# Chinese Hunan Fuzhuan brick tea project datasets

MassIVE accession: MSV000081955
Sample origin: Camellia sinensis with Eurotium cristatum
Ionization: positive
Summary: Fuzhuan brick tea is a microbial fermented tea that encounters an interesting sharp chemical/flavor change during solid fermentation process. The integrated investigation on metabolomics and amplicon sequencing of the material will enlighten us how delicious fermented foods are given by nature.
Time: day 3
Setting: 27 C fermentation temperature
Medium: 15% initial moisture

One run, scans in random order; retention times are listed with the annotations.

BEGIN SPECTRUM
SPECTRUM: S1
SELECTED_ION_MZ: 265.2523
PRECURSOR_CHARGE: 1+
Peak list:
55.0547;18 <C4H7+>
57.0701;4 <C4H9+>
67.0543;8 <C5H7+>
69.0701;19 <C5H9+>
79.0543;4 <C6H7+>
81.0698;11 <C6H9+>
83.0855;10 <C6H11+>
84.8991;2
93.0698;7 <C7H9+>
95.0855;10 <C7H11+>
97.1010;11 <C7H13+>
107.0854;2 <C8H11+>
109.1013;7 <C8H13+>
111.0807;2 <C7H11O+>
111.1169;6 <C8H15+>
121.1011;7 <C9H13+>
123.1172;3 <C9H15+>
135.1170;4 <C10H15+>
149.1324;4 <C11H17+>
151.1482;2 <C11H19+>
247.2424;22 <C18H31+>
260.0657;2
265.2526;100 <C18H33O+ precursor>
END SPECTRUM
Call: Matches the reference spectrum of FA 18:1: C18H34O2, ion [M+H-H2O]+. Compound class: fatty acid. Retention time: 20.5 min.

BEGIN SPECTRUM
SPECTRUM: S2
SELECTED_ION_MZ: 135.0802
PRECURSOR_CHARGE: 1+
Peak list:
56.0206;3
78.0846;3
91.0543;27 <C7H7+>
105.0706;12 <C8H9+>
107.0857;100 <C8H11+>
109.0650;4 <C7H9O+>
119.0607;7
135.0809;5 <C9H11O+ precursor>
END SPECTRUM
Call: Composition C9H11O+; not identified further. Likely class: Benzene and substituted derivatives. Retention time: 17.9 min.

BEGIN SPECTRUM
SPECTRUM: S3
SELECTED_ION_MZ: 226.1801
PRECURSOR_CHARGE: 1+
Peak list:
55.0546;13 <C4H7+>
57.0702;5 <C4H9+>
67.0543;5 <C5H7+>
69.0701;11 <C5H9+>
79.0542;3 <C6H7+>
81.0700;11 <C6H9+>
83.0855;9 <C6H11+>
93.0698;7 <C7H9+>
95.0854;9 <C7H11+>
97.0647;2 <C6H9O+>
97.1013;3 <C7H13+>
107.0855;5 <C8H11+>
111.0807;1 <C7H11O+>
116.9721;10
117.9798;10
121.1012;1 <C9H13+>
124.1117;1 <C8H14N+>
161.9692;13
163.1481;10 <C12H19+>
173.1326;1 <C13H17+>
180.1746;24 <C12H22N+>
181.1588;5 <C12H21O+>
184.9852;2
190.1583;1 <C13H20N+>
198.1846;6 <C12H24NO+>
208.1695;5 <C13H22NO+>
226.1801;100 <C13H24NO2+ precursor>
END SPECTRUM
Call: Composition C13H24NO2+; not identified further. Retention time: 16.7 min.

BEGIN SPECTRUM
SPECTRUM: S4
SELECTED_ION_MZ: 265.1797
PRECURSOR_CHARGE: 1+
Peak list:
57.0703;15 <C4H9+>
69.0700;3 <C5H9+>
93.0701;1 <C7H9+>
121.1013;1 <C9H13+>
149.0961;1 <C10H13O+>
163.1116;1
209.1173;12 <C12H17O3+>
219.1747;1 <C15H23O+>
235.1330;5 <C14H19O3+>
250.1558;6 <C15H22O3+•>
265.1799;100 <C16H25O3+ precursor>
END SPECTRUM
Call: Composition C16H25O3+; not identified further. Retention time: 17.7 min.

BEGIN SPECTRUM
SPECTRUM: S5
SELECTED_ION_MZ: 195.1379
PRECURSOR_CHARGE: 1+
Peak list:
55.0545;8 <C4H7+>
57.0703;87 <C4H9+>
59.0494;11 <C3H7O+>
67.0544;21 <C5H7+>
69.0701;5 <C5H9+>
79.0543;3
81.0700;10 <C6H9+>
83.0854;8 <C6H11+>
91.0540;5 <C7H7+>
93.0700;17 <C7H9+>
95.0492;5 <C6H7O+>
95.0856;34 <C7H11+>
107.0857;19 <C8H11+>
109.1013;100 <C8H13+>
111.0806;40 <C7H11O+>
121.1016;10 <C9H13+>
123.1170;11 <C9H15+>
125.0962;27 <C8H13O+>
133.1012;7 <C10H13+>
135.1165;9 <C10H15+>
138.0663;9
139.0756;37 <C8H11O2+>
149.1326;60 <C11H17+>
151.1484;29 <C11H19+>
153.0909;11 <C9H13O2+>
167.0703;7
167.1431;54 <C11H19O+>
195.1380;64 <C12H19O2+ precursor>
END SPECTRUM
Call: Composition C12H19O2+; not identified further. Retention time: 17.9 min.

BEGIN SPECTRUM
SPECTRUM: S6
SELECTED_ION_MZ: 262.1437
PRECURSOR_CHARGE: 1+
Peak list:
82.9064;2
118.1256;2
136.0941;2
176.1508;2
190.8071;2
193.8371;2
203.1306;7 <C13H17NO+•>
232.0958;3
246.1122;16 <C14H16NO3+>
247.1204;11 <C14H17NO3+•>
262.1438;100 <C15H20NO3+ precursor>
END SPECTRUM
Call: Ion C15H20NO3+, likely [M+H]+ of C15H19NO3; structure open. Likely class: Benzoxazoles. Retention time: 17.6 min.

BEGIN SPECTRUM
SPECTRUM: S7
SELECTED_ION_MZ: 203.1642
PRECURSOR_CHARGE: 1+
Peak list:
55.0547;2
57.0339;4
57.0703;48 <C4H9+>
73.0285;100 <C3H5O2+>
87.0807;11 <C5H11O+>
91.0392;10 <C3H7O3+>
129.0911;50 <C7H13O2+>
147.1017;20 <C7H15O3+>
END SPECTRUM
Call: Ion C11H23O3+, likely [M+H]+ of C11H22O3; structure open. Retention time: 18.7 min.
Possible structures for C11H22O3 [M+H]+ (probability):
  butyl 3-butoxypropanoate, CCCCOCCC(=O)OCCCC: 0.07
  2,3-dibutoxypropanal, CCCCOCC(C=O)OCCCC: 0.04
  1,1-dibutoxypropan-2-one, CCCCOC(OCCCC)C(C)=O: 0.04
  1,3-dibutoxypropan-2-one, CCCCOCC(=O)COCCCC (in silico): 0.04
  other: 0.81

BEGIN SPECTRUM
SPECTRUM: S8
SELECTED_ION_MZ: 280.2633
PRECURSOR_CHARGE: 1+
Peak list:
55.0546;33 <C4H7+>
57.0703;11 <C4H9+>
67.0544;38 <C5H7+>
69.0701;38 <C5H9+>
79.0544;9 <C6H7+>
81.0700;36 <C6H9+>
83.0856;20 <C6H11+>
91.0543;8 <C7H7+>
93.0700;11 <C7H9+>
95.0856;37 <C7H11+>
97.1013;12 <C7H13+>
100.0756;5 <C5H10NO+>
105.0700;7 <C8H9+>
107.0854;6 <C8H11+>
109.1013;18 <C8H13+>
121.1013;9 <C9H13+>
123.1171;7 <C9H15+>
128.1069;5 <C7H14NO+>
133.1012;5 <C10H13+>
137.1325;5 <C10H17+>
149.1325;6 <C11H17+>
161.1326;5
163.1480;5 <C12H19+>
165.1638;5 <C12H21+>
179.1803;8 <C13H23+>
245.2265;39 <C18H29+>
263.2371;66 <C18H31O+>
280.2636;100 <C18H34NO+ precursor>
END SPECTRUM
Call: Composition C18H34NO+; not identified further. Likely class: Fatty Acyls. Retention time: 19.7 min.

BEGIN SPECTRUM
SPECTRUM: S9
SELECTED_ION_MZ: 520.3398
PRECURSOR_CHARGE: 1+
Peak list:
60.0811;10 <C3H10N+>
67.0544;2 <C5H7+>
69.0701;1
71.0731;4
86.0965;30 <C5H12N+>
98.9843;2 <H4O4P+>
104.1071;37 <C5H14NO+>
124.9999;18 <C2H6O4P+>
184.0735;28 <C5H15NO4P+>
502.3298;7 <C26H49NO6P+>
520.3402;100 <C26H51NO7P+ precursor>
END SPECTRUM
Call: [M+H]+ of LPC 18:2, C26H50NO7P (rule-based lipid annotation). Retention time: 18.5 min.

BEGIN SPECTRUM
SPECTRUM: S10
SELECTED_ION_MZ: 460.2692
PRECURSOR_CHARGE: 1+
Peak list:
69.0338;7 <C4H5O+>
91.0546;5 <C7H7+>
107.0856;22 <C8H11+>
119.0857;100 <C9H11+>
135.0809;16 <C9H11O+>
281.1390;9 <C15H21O5+>
415.2122;50 <C24H31O6+>
460.2700;49 <C26H38NO6+ precursor>
END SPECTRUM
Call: Precursor ion composition C26H38NO6+; no structure assigned. Retention time: 17.8 min.

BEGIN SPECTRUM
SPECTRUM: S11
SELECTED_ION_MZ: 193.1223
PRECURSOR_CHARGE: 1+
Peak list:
57.0703;36 <C4H9+>
91.0542;1
107.9600;1
107.9666;1
109.0650;8 <C7H9O+>
137.0599;16 <C8H9O2+>
169.9896;1
193.1225;100 <C12H17O2+ precursor>
END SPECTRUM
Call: Ion C12H17O2+, likely [M+H]+ of C12H16O2; structure open. Likely class: Benzene and substituted derivatives. Retention time: 17.7 min.
Possible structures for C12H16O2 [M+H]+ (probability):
  3-tert-butyl-4-methoxybenzaldehyde, COc1ccc(C=O)cc1C(C)(C)C: 0.10
  5-tert-butyl-2-methoxybenzaldehyde, COc1ccc(C(C)(C)C)cc1C=O: 0.05
  other: 0.85

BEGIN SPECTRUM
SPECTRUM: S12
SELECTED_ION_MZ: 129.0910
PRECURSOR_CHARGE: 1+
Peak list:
55.0547;9 <C4H7+>
59.0496;7 <C3H7O+>
67.0546;2
69.0701;82 <C5H9+>
73.0649;11 <C4H9O+>
79.0543;28 <C6H7+>
81.0700;14 <C6H9+>
87.0553;6
87.0807;5 <C5H11O+>
97.0649;95 <C6H9O+>
111.0806;100 <C7H11O+>
129.0912;23 <C7H13O2+ precursor>
END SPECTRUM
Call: Ion C7H13O2+, likely [M+H]+ of C7H12O2; structure open. Retention time: 18.4 min.
Possible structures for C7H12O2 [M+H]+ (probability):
  2-methoxycyclohexanone, COC1CCCCC1=O: 0.04
  4-methoxy-4-methylpent-1-en-3-one, C=CC(=O)C(C)(C)OC: 0.03
  2-methoxy-2,4-dimethylcyclobutan-1-one, COC1(C)CC(C)C1=O: 0.03
  other: 0.90

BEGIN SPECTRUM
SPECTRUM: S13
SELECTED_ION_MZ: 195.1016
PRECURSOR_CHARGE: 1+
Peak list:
57.0703;69 <C4H9+>
109.9590;2
110.0716;2
111.0444;7 <C6H7O2+>
138.0664;12
139.0391;17 <C7H7O3+>
177.1639;2
195.1025;100 <C11H15O3+ precursor>
END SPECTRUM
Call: Ion C11H15O3+, likely [M+H]+ of C11H14O3; structure open. Retention time: 17.3 min.

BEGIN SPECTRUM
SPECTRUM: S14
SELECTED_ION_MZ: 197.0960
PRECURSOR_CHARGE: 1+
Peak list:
53.0390;3
77.0385;3
91.0542;5 <C7H7+>
95.0493;6 <C6H7O+>
105.0336;100 <C7H5O+>
119.0493;40 <C8H7O+>
119.0604;5
197.0962;56 <C14H13O+ precursor>
END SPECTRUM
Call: Ion C14H13O+, likely [M+H]+ of C14H12O; structure open. Likely class: Benzene and substituted derivatives. Retention time: 18.4 min.
Possible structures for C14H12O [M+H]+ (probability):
  4-Methylbenzophenone, Cc1ccc(C(=O)c2ccccc2)cc1: 0.49
  (3-methylphenyl)-phenylmethanone, Cc1cccc(C(=O)c2ccccc2)c1: 0.05
  (6-methylidenecyclohexa-2,4-dien-1-ylidene)-phenylmethanol, C=c1ccccc1=C(O)c1ccccc1: 0.03
  other: 0.43

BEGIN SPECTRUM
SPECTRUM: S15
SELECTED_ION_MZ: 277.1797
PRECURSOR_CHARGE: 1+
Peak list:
57.0703;19 <C4H9+>
123.0441;1 <C7H7O2+>
163.0751;1 <C10H11O2+>
179.1068;9 <C11H15O2+>
217.1587;1 <C15H21O+>
219.1373;2 <C14H19O2+>
235.1693;18 <C15H23O2+>
277.1800;100 <C17H25O3+ precursor>
END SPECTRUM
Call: Composition C17H25O3+; not identified further. Retention time: 17.6 min.

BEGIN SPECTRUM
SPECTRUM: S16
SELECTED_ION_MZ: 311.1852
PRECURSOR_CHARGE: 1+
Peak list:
55.0184;2
57.0703;29 <C4H9+>
83.0495;7 <C5H7O+>
109.0283;3
111.0442;24 <C6H7O2+>
125.0600;6 <C7H9O2+>
153.0547;16 <C8H9O3+>
163.1124;2
181.1231;8 <C11H17O2+>
191.1071;11 <C12H15O2+>
209.1171;35 <C12H17O3+>
237.1123;100 <C13H17O4+>
255.1226;53 <C13H19O5+>
293.1748;30 <C17H25O4+>
311.1859;57 <C17H27O5+ precursor>
END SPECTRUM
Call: Composition C17H27O5+; not identified further. Retention time: 17.7 min.

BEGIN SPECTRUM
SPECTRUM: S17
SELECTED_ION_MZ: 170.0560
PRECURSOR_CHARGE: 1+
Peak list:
53.9126;3
54.0244;3
55.9348;7
56.0135;20 <C2H2NO+>
58.0655;16 <C3H8N+>
69.9926;4 <C2NO2+>
82.0335;4
84.0446;49 <C4H6NO+>
86.1209;4
87.0191;54 <C2H3N2O2+>
92.0495;34
93.0574;38
127.0503;30 <C5H7N2O2+>
128.9507;36
130.0248;34 <C3H4N3O3+>
146.9609;28
158.8338;4
170.0561;100 <C6H8N3O3+ precursor>
END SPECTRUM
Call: Ion formula probably C6H8N3O3+. Retention time: 18.0 min.

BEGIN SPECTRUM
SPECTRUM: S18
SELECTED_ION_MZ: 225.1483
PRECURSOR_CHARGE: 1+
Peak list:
57.0702;10 <C4H9+>
71.0493;2
71.0857;32 <C5H11+>
79.0543;14 <C6H7+>
81.0700;67 <C6H9+>
83.0857;3
85.0649;18 <C5H9O+>
105.0701;3
109.0650;32 <C7H9O+>
111.0805;3
127.0755;14 <C7H11O2+>
155.0704;100 <C8H11O3+>
201.9750;5
225.1495;11 <C13H21O3+ precursor>
END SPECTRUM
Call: Composition C13H21O3+; not identified further. Retention time: 18.4 min.
